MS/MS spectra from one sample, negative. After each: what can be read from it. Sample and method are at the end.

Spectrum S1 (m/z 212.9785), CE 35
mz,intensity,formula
87.0033,16,
168.9888,100,C3F7- (CO2 lost)
What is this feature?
C4HF7O2, seen as [M-H]-; assigned to PFBA, O=C(O)C(F)(F)C(F)(F)C(F)(F)F. (p = 0.97). Eluted at 11.9 min.
Structure candidates for C4HF7O2 [M-H]-, most likely first: PFBA, O=C(O)C(F)(F)C(F)(F)C(F)(F)F (0.97) | other (0.03)

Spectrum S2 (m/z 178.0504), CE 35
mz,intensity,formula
134.0608,100,C8H8NO- (CO2 lost)
135.0640,7,
178.0504,49,precursor
Annotation?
Composition C9H8NO3-; not identified further. (p = 1.00). Eluted at 11.9 min.

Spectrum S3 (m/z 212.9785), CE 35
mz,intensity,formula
87.0032,15,
168.9888,100,C3F7- (CO2 lost)
Best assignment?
C4HF7O2, seen as [M-H]-; assigned to PFBA, O=C(O)C(F)(F)C(F)(F)C(F)(F)F. (p = 0.95). Eluted at 11.9 min.
Structure candidates for C4HF7O2 [M-H]-, most likely first: PFBA, O=C(O)C(F)(F)C(F)(F)C(F)(F)F (0.95) | other (0.05)

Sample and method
Acquired on: Thermo Orbitrap Exploris 480
This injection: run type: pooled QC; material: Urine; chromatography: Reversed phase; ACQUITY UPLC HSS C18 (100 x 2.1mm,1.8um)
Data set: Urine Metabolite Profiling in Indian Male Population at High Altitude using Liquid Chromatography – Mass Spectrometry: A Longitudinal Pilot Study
